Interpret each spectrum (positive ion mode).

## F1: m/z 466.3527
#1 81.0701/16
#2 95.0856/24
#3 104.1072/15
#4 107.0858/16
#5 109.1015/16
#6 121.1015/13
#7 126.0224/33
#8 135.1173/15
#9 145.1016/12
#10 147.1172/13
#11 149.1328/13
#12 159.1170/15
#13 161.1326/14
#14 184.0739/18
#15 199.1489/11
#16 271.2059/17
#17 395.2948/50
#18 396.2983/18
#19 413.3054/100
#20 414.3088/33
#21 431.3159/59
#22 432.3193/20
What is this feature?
Ion formula C27H48NO5+; adduct and structure open. Class: Steroids and steroid derivatives. Estimated probability 1.00. RT = 278 s.
Annotated peaks: 431.3159 = C27H43O4+ | 413.3054 = C27H41O3+ | 395.2948 = C27H39O2+ | 199.1489 = C15H19+ | 184.0739 = C9H12O4+• | 161.1326 = C12H17+ | 159.1170 = C12H15+ | 149.1328 = C11H17+ | 147.1172 = C11H15+ | 145.1016 = C11H13+ | 135.1173 = C10H15+ | 121.1015 = C9H13+ | 109.1015 = C8H13+ | 107.0858 = C8H11+ | 95.0856 = C7H11+ | 81.0701 = C6H9+

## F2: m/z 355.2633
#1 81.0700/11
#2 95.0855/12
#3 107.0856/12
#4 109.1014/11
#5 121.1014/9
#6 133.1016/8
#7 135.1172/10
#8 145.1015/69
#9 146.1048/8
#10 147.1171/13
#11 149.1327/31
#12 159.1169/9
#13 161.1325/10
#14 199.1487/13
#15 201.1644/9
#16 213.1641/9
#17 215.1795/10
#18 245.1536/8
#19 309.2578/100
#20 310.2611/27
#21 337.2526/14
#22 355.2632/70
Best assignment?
Ion formula C24H35O2+; adduct and structure open. Class: Steroids and steroid derivatives. May be an in-source fragment. Estimated probability 1.00. RT = 281 s.
Annotated peaks: 355.2632 = C24H35O2+ (precursor) | 337.2526 = C24H33O+ | 309.2578 = C23H33+ | 245.1536 = C16H21O2+ | 215.1795 = C16H23+ | 213.1641 = C16H21+ | 201.1644 = C15H21+ | 199.1487 = C15H19+ | 161.1325 = C12H17+ | 159.1169 = C12H15+ | 149.1327 = C11H17+ | 147.1171 = C11H15+ | 145.1015 = C11H13+ | 135.1172 = C10H15+ | 133.1016 = C10H13+ | 121.1014 = C9H13+ | 109.1014 = C8H13+ | 107.0856 = C8H11+ | 95.0855 = C7H11+ | 81.0700 = C6H9+

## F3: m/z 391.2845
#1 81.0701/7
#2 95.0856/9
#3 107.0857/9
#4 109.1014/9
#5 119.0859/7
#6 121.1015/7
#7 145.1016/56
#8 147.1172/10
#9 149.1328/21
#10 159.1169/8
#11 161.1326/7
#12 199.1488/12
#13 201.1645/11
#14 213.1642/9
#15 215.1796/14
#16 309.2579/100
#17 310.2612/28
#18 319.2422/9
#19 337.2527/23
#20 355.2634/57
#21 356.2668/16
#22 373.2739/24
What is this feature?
Neutral formula C24H38O4 ([M+H]+); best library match 12-Ketolithocholic acid, SMILES CC(CCC(=O)O)C1CCC2C3CCC4CC(O)CCC4(C)C3CC(=O)C12C. Belongs to Lipids and lipid-like molecules > Steroids and steroid derivatives. RT = 282 s.
Annotated peaks: 373.2739 = C24H37O3+ | 355.2634 = C24H35O2+ | 337.2527 = C24H33O+ | 319.2422 = C24H31+ | 309.2579 = C23H33+ | 215.1796 = C16H23+ | 213.1642 = C16H21+ | 201.1645 = C15H21+ | 199.1488 = C15H19+ | 161.1326 = C12H17+ | 159.1169 = C12H15+ | 149.1328 = C11H17+ | 147.1172 = C11H15+ | 145.1016 = C11H13+ | 121.1015 = C9H13+ | 119.0859 = C9H11+ | 109.1014 = C8H13+ | 107.0857 = C8H11+ | 95.0856 = C7H11+ | 81.0701 = C6H9+

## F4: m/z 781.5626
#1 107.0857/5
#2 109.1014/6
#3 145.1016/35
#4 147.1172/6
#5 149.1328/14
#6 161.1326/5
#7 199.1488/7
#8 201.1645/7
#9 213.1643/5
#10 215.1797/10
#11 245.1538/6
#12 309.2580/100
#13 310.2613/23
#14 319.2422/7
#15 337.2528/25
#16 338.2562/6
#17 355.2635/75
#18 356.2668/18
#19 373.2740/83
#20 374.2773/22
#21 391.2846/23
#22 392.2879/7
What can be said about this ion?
Ion formula C48H77O8+; adduct and structure open. Class: Steroids and steroid derivatives. Estimated probability 1.00. RT = 282 s.
Annotated peaks: 391.2846 = C24H39O4+ | 373.2740 = C24H37O3+ | 355.2635 = C24H35O2+ | 337.2528 = C24H33O+ | 319.2422 = C24H31+ | 309.2580 = C23H33+ | 245.1538 = C16H21O2+ | 215.1797 = C16H23+ | 213.1643 = C16H21+ | 201.1645 = C15H21+ | 199.1488 = C15H19+ | 161.1326 = C12H17+ | 149.1328 = C11H17+ | 147.1172 = C11H15+ | 145.1016 = C11H13+ | 109.1014 = C8H13+ | 107.0857 = C8H11+

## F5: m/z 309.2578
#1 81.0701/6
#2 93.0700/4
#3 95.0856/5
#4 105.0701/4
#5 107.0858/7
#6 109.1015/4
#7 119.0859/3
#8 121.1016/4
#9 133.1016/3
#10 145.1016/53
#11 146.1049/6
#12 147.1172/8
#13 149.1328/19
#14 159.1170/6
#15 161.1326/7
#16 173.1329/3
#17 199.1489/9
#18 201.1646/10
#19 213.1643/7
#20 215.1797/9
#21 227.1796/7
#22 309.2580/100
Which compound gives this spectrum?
Ion formula C23H33+; adduct and structure open. May be an in-source fragment. Estimated probability 0.94. RT = 283 s.
Annotated peaks: 309.2580 = C23H33+ (precursor) | 227.1796 = C17H23+ | 215.1797 = C16H23+ | 213.1643 = C16H21+ | 201.1646 = C15H21+ | 199.1489 = C15H19+ | 173.1329 = C13H17+ | 161.1326 = C12H17+ | 159.1170 = C12H15+ | 149.1328 = C11H17+ | 147.1172 = C11H15+ | 145.1016 = C11H13+ | 133.1016 = C10H13+ | 121.1016 = C9H13+ | 119.0859 = C9H11+ | 109.1015 = C8H13+ | 107.0858 = C8H11+ | 105.0701 = C8H9+ | 95.0856 = C7H11+ | 93.0700 = C7H9+ | 81.0701 = C6H9+

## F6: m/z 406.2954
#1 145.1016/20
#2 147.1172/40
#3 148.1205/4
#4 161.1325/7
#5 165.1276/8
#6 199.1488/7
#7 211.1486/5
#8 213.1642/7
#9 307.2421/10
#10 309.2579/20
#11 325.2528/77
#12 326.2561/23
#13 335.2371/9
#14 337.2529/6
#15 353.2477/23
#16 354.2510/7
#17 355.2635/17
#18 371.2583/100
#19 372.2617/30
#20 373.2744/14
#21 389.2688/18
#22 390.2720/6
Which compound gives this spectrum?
Ion formula C24H40NO4+; adduct and structure open. Class: Steroids and steroid derivatives. Estimated probability 1.00. RT = 287 s.
Annotated peaks: 389.2688 = C24H37O4+ | 371.2583 = C24H35O3+ | 353.2477 = C24H33O2+ | 335.2371 = C24H31O+ | 325.2528 = C23H33O+ | 309.2579 = C23H33+ | 307.2421 = C23H31+ | 213.1642 = C16H21+ | 211.1486 = C16H19+ | 199.1488 = C15H19+ | 165.1276 = C11H17O+ | 161.1325 = C12H17+ | 147.1172 = C11H15+ | 145.1016 = C11H13+

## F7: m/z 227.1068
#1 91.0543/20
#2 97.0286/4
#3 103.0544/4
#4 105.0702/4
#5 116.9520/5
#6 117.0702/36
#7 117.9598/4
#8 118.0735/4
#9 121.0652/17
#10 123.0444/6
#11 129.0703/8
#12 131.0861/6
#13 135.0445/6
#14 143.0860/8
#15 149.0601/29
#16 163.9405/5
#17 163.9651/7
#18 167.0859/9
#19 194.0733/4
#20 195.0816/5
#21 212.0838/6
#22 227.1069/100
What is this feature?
Ion formula C15H15O2+; adduct and structure open. Estimated probability 1.00. RT = 289 s.
Annotated peaks: 227.1069 = C15H15O2+ (precursor) | 212.0838 = C14H12O2+• | 195.0816 = C14H11O+ | 194.0733 = C14H10O+• | 167.0859 = C13H11+ | 149.0601 = C9H9O2+ | 143.0860 = C11H11+ | 135.0445 = C8H7O2+ | 131.0861 = C10H11+ | 129.0703 = C10H9+ | 123.0444 = C7H7O2+ | 121.0652 = C8H9O+ | 117.0702 = C9H9+ | 105.0702 = C8H9+ | 103.0544 = C8H7+ | 97.0286 = C5H5O2+ | 91.0543 = C7H7+

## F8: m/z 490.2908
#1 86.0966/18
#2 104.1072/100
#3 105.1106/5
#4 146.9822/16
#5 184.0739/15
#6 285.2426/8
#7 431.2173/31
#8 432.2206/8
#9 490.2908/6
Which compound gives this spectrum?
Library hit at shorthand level: LPC 14:0 | C22H46NO7P | [M+Na]+. (lysophosphatidylcholine). RT = 290 s.
Annotated peaks: 490.2908 = C22H46NNaO7P+ (precursor) | 431.2173 = C19H37NaO7P+ | 285.2426 = C17H33O3+ | 146.9822 = C2H5NaO4P+ | 104.1072 = C5H14NO+ | 86.0966 = C5H12N+

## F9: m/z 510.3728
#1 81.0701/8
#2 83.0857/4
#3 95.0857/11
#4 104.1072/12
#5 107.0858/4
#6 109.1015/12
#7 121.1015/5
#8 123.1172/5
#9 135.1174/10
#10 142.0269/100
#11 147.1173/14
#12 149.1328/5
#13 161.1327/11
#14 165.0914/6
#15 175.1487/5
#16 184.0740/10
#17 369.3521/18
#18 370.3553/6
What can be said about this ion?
Ion formula C29H53NO4P+; adduct and structure open. Class: Steroids and steroid derivatives. Estimated probability 1.00. RT = 291 s.
Annotated peaks: 369.3521 = C27H45+ | 184.0740 = C5H15NO4P+ | 175.1487 = C13H19+ | 161.1327 = C12H17+ | 149.1328 = C11H17+ | 147.1173 = C11H15+ | 142.0269 = C2H9NO4P+ | 135.1174 = C10H15+ | 123.1172 = C9H15+ | 121.1015 = C9H13+ | 109.1015 = C8H13+ | 107.0858 = C8H11+ | 104.1072 = C5H14NO+ | 95.0857 = C7H11+ | 83.0857 = C6H11+ | 81.0701 = C6H9+

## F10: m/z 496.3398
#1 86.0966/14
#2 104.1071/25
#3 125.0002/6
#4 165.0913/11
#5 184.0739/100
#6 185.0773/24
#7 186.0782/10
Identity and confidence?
LPC 16:0, C24H50NO7P, [M+H]+; lysophosphatidylcholine by its class-specific fragments. RT = 292 s.
Annotated peaks: 184.0739 = C5H15NO4P+ | 165.0913 = C10H13O2+ | 125.0002 = C2H6O4P+ | 104.1071 = C5H14NO+ | 86.0966 = C5H12N+

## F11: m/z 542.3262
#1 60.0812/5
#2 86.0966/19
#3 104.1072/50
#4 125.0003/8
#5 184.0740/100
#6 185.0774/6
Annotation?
Lipid: LPC 20:5 (C28H48NO7P, [M+H]+). Double-bond position and branching are not determined. RT = 292 s.
Annotated peaks: 184.0740 = C5H15NO4P+ | 125.0003 = C2H6O4P+ | 104.1072 = C5H14NO+ | 86.0966 = C5H12N+ | 60.0812 = C3H10N+

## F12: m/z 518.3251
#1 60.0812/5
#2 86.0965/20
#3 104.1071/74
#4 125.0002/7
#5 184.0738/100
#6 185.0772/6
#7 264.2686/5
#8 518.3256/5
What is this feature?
lysophosphatidylcholine; LPC 18:3; C26H48NO7P; [M+H]+. RT = 293 s.
Annotated peaks: 518.3256 = C26H49NO7P+ (precursor) | 264.2686 = C18H34N+ | 184.0738 = C5H15NO4P+ | 125.0002 = C2H6O4P+ | 104.1071 = C5H14NO+ | 86.0965 = C5H12N+ | 60.0812 = C3H10N+

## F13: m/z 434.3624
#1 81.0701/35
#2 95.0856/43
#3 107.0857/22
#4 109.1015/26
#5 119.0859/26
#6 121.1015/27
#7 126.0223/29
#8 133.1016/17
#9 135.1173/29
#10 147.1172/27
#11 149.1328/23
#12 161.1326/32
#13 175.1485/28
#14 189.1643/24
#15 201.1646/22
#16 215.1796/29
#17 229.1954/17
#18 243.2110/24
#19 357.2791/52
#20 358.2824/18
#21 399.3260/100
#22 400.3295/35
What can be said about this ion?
Ion formula C27H48NO3+; adduct and structure open. Class: Steroids and steroid derivatives. Estimated probability 1.00. RT = 294 s.
Annotated peaks: 399.3260 = C27H43O2+ | 357.2791 = C24H37O2+ | 243.2110 = C18H27+ | 229.1954 = C17H25+ | 215.1796 = C16H23+ | 201.1646 = C15H21+ | 189.1643 = C14H21+ | 175.1485 = C13H19+ | 161.1326 = C12H17+ | 149.1328 = C11H17+ | 147.1172 = C11H15+ | 135.1173 = C10H15+ | 133.1016 = C10H13+ | 121.1015 = C9H13+ | 119.0859 = C9H11+ | 109.1015 = C8H13+ | 107.0857 = C8H11+ | 95.0856 = C7H11+ | 81.0701 = C6H9+
Chance of each structure for C27H44O3 [M+NH4]+: 3-hydroxy-5-cholestenoic acid, CC(CCCC(C)C1CCC2C3CC=C4CC(O)CCC4(C)C3CCC12C)C(=O)O: 0.30 | none of these: 0.70

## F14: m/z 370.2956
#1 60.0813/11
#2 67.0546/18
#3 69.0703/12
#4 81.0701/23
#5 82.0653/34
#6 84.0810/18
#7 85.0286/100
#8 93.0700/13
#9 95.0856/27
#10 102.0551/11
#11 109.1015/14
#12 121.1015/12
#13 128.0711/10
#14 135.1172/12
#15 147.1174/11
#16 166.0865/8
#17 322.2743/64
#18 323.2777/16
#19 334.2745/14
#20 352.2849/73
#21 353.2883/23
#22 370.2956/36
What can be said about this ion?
acylcarnitine; CAR 14:1; C21H39NO4; [M+H]+. The chain is known only by its carbons and double bonds. RT = 295 s.
Annotated peaks: 370.2956 = C21H40NO4+ (precursor) | 352.2849 = C21H38NO3+ | 334.2745 = C21H36NO2+ | 322.2743 = C20H36NO2+ | 166.0865 = C9H12NO2+ | 147.1174 = C11H15+ | 135.1172 = C10H15+ | 128.0711 = C6H10NO2+ | 121.1015 = C9H13+ | 109.1015 = C8H13+ | 102.0551 = C4H8NO2+ | 95.0856 = C7H11+ | 93.0700 = C7H9+ | 85.0286 = C4H5O2+ | 84.0810 = C5H10N+ | 82.0653 = C5H8N+ | 81.0701 = C6H9+ | 69.0703 = C5H9+ | 67.0546 = C5H7+ | 60.0813 = C3H10N+

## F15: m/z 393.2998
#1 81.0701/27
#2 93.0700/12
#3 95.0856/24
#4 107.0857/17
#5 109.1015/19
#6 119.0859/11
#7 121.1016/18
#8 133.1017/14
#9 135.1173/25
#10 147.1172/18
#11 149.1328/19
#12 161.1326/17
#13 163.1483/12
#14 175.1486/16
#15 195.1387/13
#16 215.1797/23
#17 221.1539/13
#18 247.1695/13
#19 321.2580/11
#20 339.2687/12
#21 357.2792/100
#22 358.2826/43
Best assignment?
ChenoDeoxyCholic acid, C24H40O4, [M+H]+, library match (level 2). SMILES CC(CCC(=O)O)C1CCC2C3C(O)CC4CC(O)CCC4(C)C3CCC12C The isomer CC(CCC(=O)O)C1CCC2C3CCC4C(O)C(O)CCC4(C)C3CCC12C fits about as well. (Steroids and steroid derivatives). RT = 295 s.
Annotated peaks: 357.2792 = C24H37O2+ | 339.2687 = C24H35O+ | 321.2580 = C24H33+ | 247.1695 = C16H23O2+ | 221.1539 = C14H21O2+ | 215.1797 = C16H23+ | 195.1387 = C12H19O2+ | 175.1486 = C13H19+ | 163.1483 = C12H19+ | 161.1326 = C12H17+ | 149.1328 = C11H17+ | 147.1172 = C11H15+ | 135.1173 = C10H15+ | 133.1017 = C10H13+ | 121.1016 = C9H13+ | 119.0859 = C9H11+ | 109.1015 = C8H13+ | 107.0857 = C8H11+ | 95.0856 = C7H11+ | 93.0700 = C7H9+ | 81.0701 = C6H9+

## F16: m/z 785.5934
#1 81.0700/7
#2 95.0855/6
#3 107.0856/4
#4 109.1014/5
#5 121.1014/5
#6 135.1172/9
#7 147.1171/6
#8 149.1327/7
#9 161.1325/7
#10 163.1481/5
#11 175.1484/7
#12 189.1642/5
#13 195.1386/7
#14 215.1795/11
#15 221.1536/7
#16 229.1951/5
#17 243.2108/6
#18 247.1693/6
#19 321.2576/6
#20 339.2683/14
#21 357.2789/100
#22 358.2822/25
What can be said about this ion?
Ion formula C48H81O8+; adduct and structure open. Class: Steroids and steroid derivatives. Estimated probability 1.00. RT = 295 s.
Annotated peaks: 357.2789 = C24H37O2+ | 339.2683 = C24H35O+ | 321.2576 = C24H33+ | 247.1693 = C16H23O2+ | 243.2108 = C18H27+ | 229.1951 = C17H25+ | 221.1536 = C14H21O2+ | 215.1795 = C16H23+ | 195.1386 = C12H19O2+ | 189.1642 = C14H21+ | 175.1484 = C13H19+ | 163.1481 = C12H19+ | 161.1325 = C12H17+ | 149.1327 = C11H17+ | 147.1171 = C11H15+ | 135.1172 = C10H15+ | 121.1014 = C9H13+ | 109.1014 = C8H13+ | 107.0856 = C8H11+ | 95.0855 = C7H11+ | 81.0700 = C6H9+
Chance of each structure for C24H40O4 [2M+H]+: Deoxycholic acid, CC(CCC(=O)O)C1CCC2C3CCC4CC(O)CCC4(C)C3CC(O)C12C: 0.30 | ChenoDeoxyCholic acid, CC(CCC(=O)O)C1CCC2C3C(O)CC4CC(O)CCC4(C)C3CCC12C: 0.13 | Hyodeoxycholic acid, CC(CCC(=O)O)C1CCC2C3CC(O)C4CC(O)CCC4(C)C3CCC12C: 0.05 | CC(CCC(=O)O)C1CCC2C3CCC4CC(O)CCC4(C)C3C(O)CC12C: 0.04 | 1beta,3alpha-Dihydroxy-5beta-cholan-24-oic Acid, CC(CCC(=O)O)C1CCC2C3CCC4CC(O)CC(O)C4(C)C3CCC12C: 0.03 | none of these: 0.45

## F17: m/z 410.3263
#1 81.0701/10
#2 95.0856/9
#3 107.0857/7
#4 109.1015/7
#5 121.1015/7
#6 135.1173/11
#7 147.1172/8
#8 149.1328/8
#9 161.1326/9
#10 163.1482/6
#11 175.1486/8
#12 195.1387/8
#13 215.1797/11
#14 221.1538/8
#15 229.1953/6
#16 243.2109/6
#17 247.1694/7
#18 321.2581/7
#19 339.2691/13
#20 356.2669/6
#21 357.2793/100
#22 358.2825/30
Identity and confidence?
Level 2: Deoxycholic acid | C24H40O4 | [M+NH4]+ | CC(CCC(=O)O)C1CCC2C3CCC4CC(O)CCC4(C)C3CC(O)C12C The isomer ChenoDeoxyCholic acid (CC(CCC(=O)O)C1CCC2C3C(O)CC4CC(O)CCC4(C)C3CCC12C) fits about as well. Class: Lipids and lipid-like molecules > Steroids and steroid derivatives. RT = 296 s.
Annotated peaks: 357.2793 = C24H37O2+ | 339.2691 = C24H35O+ | 321.2581 = C24H33+ | 221.1538 = C14H21O2+ | 215.1797 = C16H23+ | 195.1387 = C12H19O2+ | 175.1486 = C13H19+ | 163.1482 = C12H19+ | 161.1326 = C12H17+ | 149.1328 = C11H17+ | 147.1172 = C11H15+ | 135.1173 = C10H15+ | 121.1015 = C9H13+ | 109.1015 = C8H13+ | 107.0857 = C8H11+ | 95.0856 = C7H11+ | 81.0701 = C6H9+

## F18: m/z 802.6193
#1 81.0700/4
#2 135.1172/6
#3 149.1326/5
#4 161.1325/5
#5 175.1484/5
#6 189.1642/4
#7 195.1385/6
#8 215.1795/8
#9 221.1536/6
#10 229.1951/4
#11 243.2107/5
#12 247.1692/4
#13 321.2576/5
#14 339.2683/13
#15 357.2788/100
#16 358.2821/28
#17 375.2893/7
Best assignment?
Ion formula C48H84NO8+; adduct and structure open. Another ion of the same compound would help confirm this. Estimated probability 0.98. RT = 296 s.
Annotated peaks: 375.2893 = C24H39O3+ | 357.2788 = C24H37O2+ | 339.2683 = C24H35O+ | 321.2576 = C24H33+ | 247.1692 = C16H23O2+ | 243.2107 = C18H27+ | 229.1951 = C17H25+ | 221.1536 = C14H21O2+ | 215.1795 = C16H23+ | 195.1385 = C12H19O2+ | 189.1642 = C14H21+ | 175.1484 = C13H19+ | 161.1325 = C12H17+ | 149.1326 = C11H17+ | 135.1172 = C10H15+ | 81.0700 = C6H9+

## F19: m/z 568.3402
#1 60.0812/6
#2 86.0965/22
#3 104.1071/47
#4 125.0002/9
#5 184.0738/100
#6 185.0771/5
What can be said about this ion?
Fragments are those of a lysophosphatidylcholine. Mass fits LPC 22:6, C30H50NO7P, as [M+H]+. Double-bond position and branching are not determined. RT = 300 s.
Annotated peaks: 184.0738 = C5H15NO4P+ | 125.0002 = C2H6O4P+ | 104.1071 = C5H14NO+ | 86.0965 = C5H12N+ | 60.0812 = C3H10N+

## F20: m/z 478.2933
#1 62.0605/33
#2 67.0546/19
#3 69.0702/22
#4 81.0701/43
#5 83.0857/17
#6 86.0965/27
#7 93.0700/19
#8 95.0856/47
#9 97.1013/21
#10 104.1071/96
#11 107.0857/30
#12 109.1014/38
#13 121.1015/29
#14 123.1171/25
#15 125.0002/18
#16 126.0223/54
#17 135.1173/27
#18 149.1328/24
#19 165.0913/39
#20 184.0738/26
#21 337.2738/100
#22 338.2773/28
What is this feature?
Ion formula C23H45NO7P+; adduct and structure open. Class: Glycerophospholipids. Estimated probability 0.97. RT = 301 s.
Annotated peaks: 337.2738 = C21H37O3+ | 184.0738 = C5H15NO4P+ | 165.0913 = C10H13O2+ | 149.1328 = C11H17+ | 135.1173 = C10H15+ | 125.0002 = C2H6O4P+ | 123.1171 = C9H15+ | 121.1015 = C9H13+ | 109.1014 = C8H13+ | 107.0857 = C8H11+ | 104.1071 = C5H14NO+ | 97.1013 = C7H13+ | 95.0856 = C7H11+ | 93.0700 = C7H9+ | 86.0965 = C5H12N+ | 83.0857 = C6H11+ | 81.0701 = C6H9+ | 69.0702 = C5H9+ | 67.0546 = C5H7+ | 62.0605 = C2H8NO+

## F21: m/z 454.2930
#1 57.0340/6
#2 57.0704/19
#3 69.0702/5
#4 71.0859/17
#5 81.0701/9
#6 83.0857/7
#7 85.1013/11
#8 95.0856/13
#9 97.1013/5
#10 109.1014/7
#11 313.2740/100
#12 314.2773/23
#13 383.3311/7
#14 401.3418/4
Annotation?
lysophosphatidylethanolamine; LPE 16:0; C21H44NO7P; [M+H]+. The spectrum gives chain length, not branching or attachment site. RT = 303 s.
Annotated peaks: 313.2740 = C19H37O3+ | 109.1014 = C8H13+ | 97.1013 = C7H13+ | 95.0856 = C7H11+ | 85.1013 = C6H13+ | 83.0857 = C6H11+ | 81.0701 = C6H9+ | 71.0859 = C5H11+ | 69.0702 = C5H9+ | 57.0704 = C4H9+ | 57.0340 = C3H5O+

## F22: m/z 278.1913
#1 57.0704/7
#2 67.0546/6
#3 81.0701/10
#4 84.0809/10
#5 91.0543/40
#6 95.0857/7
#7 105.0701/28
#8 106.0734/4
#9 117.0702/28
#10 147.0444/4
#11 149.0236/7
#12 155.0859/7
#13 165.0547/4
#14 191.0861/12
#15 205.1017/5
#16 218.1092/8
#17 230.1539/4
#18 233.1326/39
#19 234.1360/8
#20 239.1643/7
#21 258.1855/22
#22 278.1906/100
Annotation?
Ion formula C20H24N+; adduct and structure open. Class: Dibenzocycloheptenes. Estimated probability 1.00. RT = 304 s.
Annotated peaks: 278.1906 = C20H24N+ (precursor) | 233.1326 = C18H17+ | 218.1092 = C17H14+• | 205.1017 = C16H13+ | 191.0861 = C15H11+ | 155.0859 = C12H11+ | 117.0702 = C9H9+ | 105.0701 = C8H9+ | 95.0857 = C7H11+ | 91.0543 = C7H7+ | 84.0809 = C5H10N+ | 81.0701 = C6H9+ | 67.0546 = C5H7+ | 57.0704 = C4H9+

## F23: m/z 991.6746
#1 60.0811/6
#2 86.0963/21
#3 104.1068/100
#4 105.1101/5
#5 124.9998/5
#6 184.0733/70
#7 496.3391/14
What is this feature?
Ion formula C48H101N2O14P2+; adduct and structure open. Class: Glycerophospholipids. Estimated probability 0.98. RT = 306 s.
Annotated peaks: 184.0733 = C5H15NO4P+ | 124.9998 = C2H6O4P+ | 104.1068 = C5H14NO+ | 86.0963 = C5H12N+ | 60.0811 = C3H10N+

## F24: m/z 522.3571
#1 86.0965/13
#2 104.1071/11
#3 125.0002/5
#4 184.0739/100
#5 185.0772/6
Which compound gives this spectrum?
[M+H]+ of LPC 18:1, C26H52NO7P (rule-based lipid annotation). RT = 309 s.
Annotated peaks: 184.0739 = C5H15NO4P+ | 125.0002 = C2H6O4P+ | 104.1071 = C5H14NO+ | 86.0965 = C5H12N+

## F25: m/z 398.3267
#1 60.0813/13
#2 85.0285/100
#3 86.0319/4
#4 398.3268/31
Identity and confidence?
Ion formula C23H44NO4+; adduct and structure open. Class: Fatty Acyls. Estimated probability 1.00. RT = 309 s.
Annotated peaks: 398.3268 = C23H44NO4+ (precursor) | 85.0285 = C4H5O2+ | 60.0813 = C3H10N+

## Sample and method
Source: Mus musculus
Mass spectrometer: Q-Exactive
Sample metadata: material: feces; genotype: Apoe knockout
Data set: ApoEKO IHC mousegut
